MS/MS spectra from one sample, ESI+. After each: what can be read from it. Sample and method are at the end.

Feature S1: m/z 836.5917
[57.0704, 30] <C4H9+>
[59.0495, 5] <C3H7O+>
[71.0857, 30] <C5H11+>
[73.0650, 5] <C4H9O+>
[83.0855, 5] <C6H11+>
[85.1013, 43] <C6H13+>
[87.0440, 22] <C4H7O2+>
[89.0597, 100] <C4H9O2+>
[90.0631, 3]
[99.0443, 4]
[99.1167, 5] <C7H15+>
[117.0906, 13] <C6H13O2+>
[133.0858, 58] <C6H13O3+>
[141.1632, 4] <C10H21+>
[155.0702, 28] <C8H11O3+>
[177.1116, 24] <C8H17O4+>
C40H86NO16+; most likely C40H82O16 as [M+NH4]+. No structure assigned. RT = 6.0 min.
Structure candidates for C40H82O16 [M+NH4]+, most likely first: CCCCCCCCCCOCCOCCOCCOCCOCCOCCOCCOCCOCCOCCOCCOCCOCCOCCOCCO: 0.48; something else: 0.52

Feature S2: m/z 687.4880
[57.0704, 23] <C4H9+>
[71.0857, 37] <C5H11+>
[73.0651, 15] <C4H9O+>
[83.0857, 6] <C6H11+>
[85.1012, 41] <C6H13+>
[87.0439, 13] <C4H7O2+>
[89.0597, 100] <C4H9O2+>
[98.8558, 3]
[99.0440, 6] <C5H7O2+>
[99.1170, 4] <C7H15+>
[111.0437, 4] <C6H7O2+>
[117.0910, 8] <C6H13O2+>
[133.0858, 60] <C6H13O3+>
[155.0706, 18] <C8H11O3+>
[177.1122, 15] <C8H17O4+>
[229.8105, 3]
[276.7213, 4]
Composition C34H71O13+; not identified further. Likely class: Organooxygen compounds. RT = 6.0 min

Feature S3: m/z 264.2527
[57.0703, 58] <C4H9+>
[71.0858, 63] <C5H11+>
[85.1011, 59] <C6H13+>
[89.0596, 71]
[107.0702, 100] <C4H11O3+>
[141.1640, 3]
[200.9372, 3]
[247.2263, 13] <C14H31O3+>
C14H34NO3+; most likely C14H30O3 as [M+NH4]+. No structure assigned. RT = 6.1 min.
Structure candidates for C14H30O3 [M+NH4]+, most likely first: 2-(2-decoxyethoxy)ethanol, CCCCCCCCCCOCCOCCO: 0.24; 2-[2-(8-methylnonoxy)ethoxy]ethanol, CC(C)CCCCCCCOCCOCCO: 0.08; 2-[2-(7-methylnonoxy)ethoxy]ethanol, CCC(C)CCCCCCOCCOCCO: 0.04; something else: 0.64

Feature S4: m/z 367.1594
[57.0704, 18] <C4H9+>
[59.0496, 6] <C3H7O+>
[71.0857, 14] <C5H11+>
[75.0440, 13] <C3H7O2+>
[81.0336, 14] <C5H5O+>
[85.0284, 30] <C4H5O2+>
[85.1011, 19] <C6H13+>
[87.0441, 14] <C4H7O2+>
[89.0598, 39] <C4H9O2+>
[90.9764, 6]
[95.0490, 26] <C6H7O+>
[99.0440, 45] <C5H7O2+>
[109.0283, 20] <C6H5O2+>
[113.0597, 6] <C6H9O2+>
[125.0597, 19] <C7H9O2+>
[127.0389, 13] <C6H7O3+>
[133.0858, 14] <C6H13O3+>
[141.0545, 33] <C7H9O3+>
[155.0702, 100] <C8H11O3+>
[159.0661, 13] <C7H11O4+>
[163.0966, 7] <C7H15O4+>
[195.1226, 6] <C8H19O5+>
Best ion formula, uncertain: C15H27O10+. RT = 6.1 min

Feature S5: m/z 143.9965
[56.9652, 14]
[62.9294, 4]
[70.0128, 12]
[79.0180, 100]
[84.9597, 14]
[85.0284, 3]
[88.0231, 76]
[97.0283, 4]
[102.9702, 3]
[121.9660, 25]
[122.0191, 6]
Unassigned. RT = 6.1 min

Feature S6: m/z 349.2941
[57.0703, 68] <C4H9+>
[71.0858, 58] <C5H11+>
[85.1012, 80] <C6H13+>
[89.0597, 100]
[97.1012, 4] <C7H13+>
[103.0758, 3]
[107.0700, 6] <C4H11O3+>
[128.0404, 3]
[133.0856, 39]
[151.0968, 6] <C6H15O4+>
[155.0699, 3]
[177.1123, 5]
[195.1227, 41] <C8H19O5+>
[349.2947, 4] <precursor>
Composition C19H41O5+; not identified further. Likely class: Organooxygen compounds. RT = 6.2 min

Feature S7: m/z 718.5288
[57.0703, 50] <C4H9+>
[71.0857, 39] <C5H11+>
[73.0650, 6] <C4H9O+>
[85.1011, 44] <C6H13+>
[87.0442, 6] <C4H7O2+>
[89.0597, 100] <C4H9O2+>
[97.1014, 8] <C7H13+>
[99.1172, 7] <C7H15+>
[117.0908, 5] <C6H13O2+>
[133.0856, 65] <C6H13O3+>
[155.0703, 6] <C8H11O3+>
[177.1116, 15] <C8H17O4+>
[220.9260, 4]
[221.1380, 4] <C10H21O5+>
[237.1205, 4]
[257.7149, 4]
[327.9006, 4]
C35H76NO13+; most likely C35H72O13 as [M+NH4]+. No structure assigned. Likely class: Organooxygen compounds. RT = 6.2 min.
Structure candidates for C35H72O13 [M+NH4]+, most likely first: CCCCCCCCCCCOCCOCCOCCOCCOCCOCCOCCOCCOCCOCCOCCOCCO: 0.48; something else: 0.52

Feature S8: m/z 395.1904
[57.0703, 4] <C4H9+>
[71.0492, 3]
[75.0442, 8] <C3H7O2+>
[81.0335, 5] <C5H5O+>
[85.0285, 5] <C4H5O2+>
[89.0595, 10] <C4H9O2+>
[95.0490, 28] <C6H7O+>
[97.0647, 3]
[99.0440, 33] <C5H7O2+>
[109.0284, 3]
[111.0440, 3]
[113.0597, 3]
[125.0597, 15] <C7H9O2+>
[127.0751, 8] <C7H11O2+>
[133.0858, 5] <C6H13O3+>
[141.0543, 6] <C7H9O3+>
[155.0701, 100] <C8H11O3+>
[156.0739, 4]
[173.0804, 10] <C8H13O4+>
C17H31O10+; most likely C17H30O10 as [M+H]+. No structure assigned. RT = 6.3 min.
Structure candidates for C17H30O10 [M+H]+, most likely first: COCC1OC(OC2C3COC(O3)C(OC)C2OC)C(OC)C(OC)C1O (in silico): 0.10; COCC1OC(OC2C3COC(O3)C(O)C2OC)C(OC)C(OC)C1OC (in silico): 0.03; COCC1OC(OC2C=C(OC)C(O)OC2CO)C(OC)C(OC)C1OC: 0.03; COCC1OC(OC2C3COC(O3)C(OC)C2OC)C(O)C(OC)C1OC (in silico): 0.03; something else: 0.81

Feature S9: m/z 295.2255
[67.0547, 24] <C5H7+>
[69.0703, 9] <C5H9+>
[71.0858, 44] <C5H11+>
[76.9218, 6]
[79.0544, 26] <C6H7+>
[80.8857, 5]
[81.0699, 30] <C6H9+>
[83.0857, 10] <C6H11+>
[93.0700, 43] <C7H9+>
[95.0854, 23] <C7H11+>
[99.0804, 28] <C6H11O+>
[105.0699, 11] <C8H9+>
[107.0855, 27] <C8H11+>
[109.1013, 6] <C8H13+>
[121.1012, 37] <C9H13+>
[133.1019, 6] <C10H13+>
[135.1167, 38] <C10H15+>
[149.1326, 7] <C11H17+>
[151.1116, 21] <C10H15O+>
[161.1328, 13] <C12H17+>
[179.1429, 100] <C12H19O+>
[277.2159, 36] <C18H29O2+>
C18H30O3, seen as [M+H]+: FA 18:3;O. RT = 6.4 min

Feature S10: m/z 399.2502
[55.0547, 27] <C4H7+>
[57.0703, 76] <C4H9+>
[59.0495, 7] <C3H7O+>
[83.0856, 33] <C6H11+>
[98.9841, 16] <H4O4P+>
[101.0960, 53] <C6H13O+>
[124.9997, 7] <C2H6O4P+>
[143.0105, 18] <C2H8O5P+>
[155.0702, 3]
[199.0728, 100] <C6H16O5P+>
[299.1609, 37] <C12H28O6P+>
[399.2505, 4] <precursor>
Tri(butoxyethyl)phosphate, CCCCOCCOP(=O)(OCCOCCCC)OCCOCCCC; C18H39O7P, [M+H]+. No standard was run. RT = 6.4 min.
Structure candidates for C18H39O7P [M+H]+, most likely first: Tri(butoxyethyl)phosphate, CCCCOCCOP(=O)(OCCOCCCC)OCCOCCCC: 0.97; something else: 0.03

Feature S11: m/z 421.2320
[110.9855, 1]
[146.9816, 27] <C2H5NaO4P+>
[203.0441, 5] <C6H13NaO4P+>
[221.0551, 11] <C6H15NaO5P+>
[301.7414, 1]
[321.1431, 30] <C12H27NaO6P+>
[322.1434, 2]
[421.2322, 100] <precursor>
C18H39NaO7P+; most likely C18H39O7P as [M+Na]+. No structure assigned. Likely class: Organic phosphoric acids and derivatives. RT = 6.4 min.
Structure candidates for C18H39O7P [M+Na]+, most likely first: Tri(butoxyethyl)phosphate, CCCCOCCOP(=O)(OCCOCCCC)OCCOCCCC: 0.17; something else: 0.83

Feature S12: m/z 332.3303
[58.0656, 14] <C3H8N+>
[91.0542, 44] <C7H7+>
[149.0595, 3]
[240.2685, 26] <C16H34N+>
[241.2716, 2]
[268.8712, 1]
[332.3307, 100] <precursor>
[M]+ of C23H42N: Benzyl-dimethyl-tetradecylammonium, CCCCCCCCCCCCCC[N+](C)(C)Cc1ccccc1, or an isomer much like it. Likely class: Benzene and substituted derivatives. RT = 6.6 min.
Structure candidates for C23H42N [M]+, most likely first: Benzyl-dimethyl-tetradecylammonium, CCCCCCCCCCCCCC[N+](C)(C)Cc1ccccc1: 0.97; something else: 0.03

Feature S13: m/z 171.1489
[55.0547, 5] <C4H7+>
[72.0446, 47] <C3H6NO+>
[83.0856, 13] <C6H11+>
[88.9525, 56]
[89.0709, 73] <C3H9N2O+>
[89.9397, 2]
[106.9629, 15]
[107.9511, 3]
[111.0437, 3]
[124.9738, 4]
[125.9613, 3]
[130.9665, 12]
[147.9895, 4]
[148.9440, 3]
[148.9767, 30]
[171.1490, 100] <precursor>
Composition C9H19N2O+; not identified further. RT = 6.7 min.
Structure candidates for C9H18N2O [M+H]+, most likely first: 3-Cyclohexyl-1,1-dimethylurea, CN(C)C(=O)NC1CCCCC1: 0.37; something else: 0.63

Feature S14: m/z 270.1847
[57.0339, 29] <C3H5O+>
[73.0649, 7] <C4H9O+>
[172.1121, 4]
[212.1429, 12] <C15H18N+>
[214.1590, 100] <C15H20N+>
[215.1619, 7]
[228.2328, 7]
[270.1850, 30] <precursor>
C18H24NO+; most likely C18H23NO as [M+H]+. No structure assigned. RT = 6.8 min

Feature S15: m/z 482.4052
[57.0704, 34] <C4H9+>
[59.0496, 33] <C3H7O+>
[71.0858, 37] <C5H11+>
[85.1012, 22] <C6H13+>
[89.0597, 100]
[103.9872, 4]
[107.0629, 5]
[117.0907, 7] <C6H13O2+>
[133.0860, 71]
[177.1121, 9]
[181.8898, 4]
[271.1472, 5]
[283.1748, 22] <C12H27O7+>
[310.3090, 25]
[458.8949, 5]
[465.3780, 28] <C25H53O7+>
[466.3799, 4]
[466.5046, 4]
C25H56NO7+; most likely C25H52O7 as [M+NH4]+. No structure assigned. RT = 6.8 min.
Structure candidates for C25H52O7 [M+NH4]+, most likely first: CCCCCCCCCCCCCOCCOCCOCCOCCOCCOCCO: 0.30; CC(C)CCCCCCCCCCOCCOCCOCCOCCOCCOCCO: 0.11; something else: 0.59

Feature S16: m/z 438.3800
[53.9832, 5]
[57.0703, 67] <C4H9+>
[59.0494, 8] <C3H7O+>
[66.9718, 5]
[69.0703, 8] <C5H9+>
[71.0857, 50] <C5H11+>
[73.0653, 8] <C4H9O+>
[85.1011, 32] <C6H13+>
[89.0597, 100]
[95.0493, 9] <C6H7O+>
[99.0440, 11] <C5H7O2+>
[125.0603, 7] <C7H9O2+>
[133.0856, 61]
[141.0548, 14] <C7H9O3+>
[155.0702, 47] <C8H11O3+>
[239.1494, 42] <C10H23O6+>
[319.7642, 7]
[355.0067, 7]
[421.3528, 59] <C23H49O6+>
C23H52NO6+; most likely C23H48O6 as [M+NH4]+. No structure assigned. Likely class: Organooxygen compounds. RT = 6.8 min.
Structure candidates for C23H48O6 [M+NH4]+, most likely first: 2-[2-[2-[2-(2-tridecoxyethoxy)ethoxy]ethoxy]ethoxy]ethanol, CCCCCCCCCCCCCOCCOCCOCCOCCOCCO: 0.30; something else: 0.70

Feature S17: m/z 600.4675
[57.0704, 29] <C4H9+>
[71.0859, 18] <C5H11+>
[73.0652, 5] <C4H9O+>
[85.1013, 21] <C6H13+>
[89.0597, 100] <C4H9O2+>
[117.0911, 5] <C6H13O2+>
[133.0859, 49] <C6H13O3+>
[177.1121, 17] <C8H17O4+>
[252.8031, 3]
[415.2498, 4]
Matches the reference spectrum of Polidocanol. Formula C30H62O10, ion [M+NH4]+, structure CCCCCCCCCCCCOCCOCCOCCOCCOCCOCCOCCOCCOCCO. The spectrum does not place double bonds or branches. RT = 6.9 min

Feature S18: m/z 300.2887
[57.0703, 9] <C4H9+>
[62.0604, 100] <C2H8NO+>
[69.0703, 3] <C5H9+>
[71.0859, 7] <C5H11+>
[81.0702, 3] <C6H9+>
[83.0857, 4] <C6H11+>
[85.1014, 3] <C6H13+>
[95.0856, 6] <C7H11+>
[282.2790, 4] <C18H36NO+>
[283.2624, 13] <C18H35O2+>
[300.2890, 15] <precursor>
Putatively Palmitoylethanolamide (C18H37NO2, [M+H]+): CCCCCCCCCCCCCCCC(=O)NCCO Chain isomers are possible. RT = 7.2 min

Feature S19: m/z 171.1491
[55.0547, 3] <C4H7+>
[72.0446, 53] <C3H6NO+>
[83.0857, 13] <C6H11+>
[88.9526, 42]
[89.0710, 78] <C3H9N2O+>
[106.9631, 12]
[107.9508, 3]
[120.0327, 3]
[124.9736, 6]
[125.9609, 3]
[130.9667, 10]
[148.9769, 17]
[171.1492, 100] <precursor>
Composition C9H19N2O+; not identified further. RT = 7.2 min.
Structure candidates for C9H18N2O [M+H]+, most likely first: 3-Cyclohexyl-1,1-dimethylurea, CN(C)C(=O)NC1CCCCC1: 0.37; something else: 0.63

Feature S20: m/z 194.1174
[58.0656, 16] <C3H8N+>
[111.9683, 4]
[112.9666, 5]
[125.9645, 7]
[129.9787, 2]
[135.0440, 60] <C8H7O2+>
[138.0660, 2]
[143.9743, 4]
[155.9746, 7]
[178.9898, 2]
[194.1174, 100] <precursor>
Composition C11H16NO2+; not identified further. RT = 7.2 min

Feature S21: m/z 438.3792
[57.0704, 26] <C4H9+>
[71.0860, 12] <C5H11+>
[85.1011, 9] <C6H13+>
[89.0597, 100]
[101.0004, 6]
[133.0859, 53]
[239.1475, 7]
[283.7654, 7]
[421.3523, 9] <C23H49O6+>
C23H52NO6+; most likely C23H48O6 as [M+NH4]+. No structure assigned. Likely class: Organooxygen compounds. RT = 7.3 min.
Structure candidates for C23H48O6 [M+NH4]+, most likely first: 2-[2-[2-[2-(2-tridecoxyethoxy)ethoxy]ethoxy]ethoxy]ethanol, CCCCCCCCCCCCCOCCOCCOCCOCCOCCO: 0.30; something else: 0.70

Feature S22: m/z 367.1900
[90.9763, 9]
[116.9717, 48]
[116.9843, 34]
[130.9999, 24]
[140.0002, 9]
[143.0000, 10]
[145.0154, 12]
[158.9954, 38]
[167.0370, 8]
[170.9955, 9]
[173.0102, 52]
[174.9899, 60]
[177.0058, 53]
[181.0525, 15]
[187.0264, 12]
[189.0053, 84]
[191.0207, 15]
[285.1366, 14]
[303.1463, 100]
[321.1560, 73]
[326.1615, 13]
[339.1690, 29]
Not annotated. RT = 7.4 min

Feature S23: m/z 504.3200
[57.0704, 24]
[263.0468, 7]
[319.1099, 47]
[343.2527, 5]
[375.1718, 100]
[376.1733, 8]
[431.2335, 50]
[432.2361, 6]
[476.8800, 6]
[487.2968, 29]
Unknown. RT = 7.4 min

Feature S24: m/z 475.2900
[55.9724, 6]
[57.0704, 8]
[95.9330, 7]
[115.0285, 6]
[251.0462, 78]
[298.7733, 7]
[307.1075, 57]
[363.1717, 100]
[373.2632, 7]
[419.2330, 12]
Unknown. RT = 7.7 min

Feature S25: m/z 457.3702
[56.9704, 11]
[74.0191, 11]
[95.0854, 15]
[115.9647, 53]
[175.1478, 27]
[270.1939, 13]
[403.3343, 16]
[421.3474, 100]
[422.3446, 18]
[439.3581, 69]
No annotation. RT = 7.7 min

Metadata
Species: Homo sapiens
Acquired on: Q Exactive
Preparation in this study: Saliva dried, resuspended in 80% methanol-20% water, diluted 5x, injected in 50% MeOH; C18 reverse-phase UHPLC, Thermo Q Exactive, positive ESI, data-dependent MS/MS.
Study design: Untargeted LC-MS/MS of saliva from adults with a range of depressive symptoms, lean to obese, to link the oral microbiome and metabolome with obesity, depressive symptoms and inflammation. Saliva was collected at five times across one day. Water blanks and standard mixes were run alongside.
Time: 19:00 h
Extract: 80% methanol
Material: saliva
Dataset: SEED - Saliva Dataset
Accession: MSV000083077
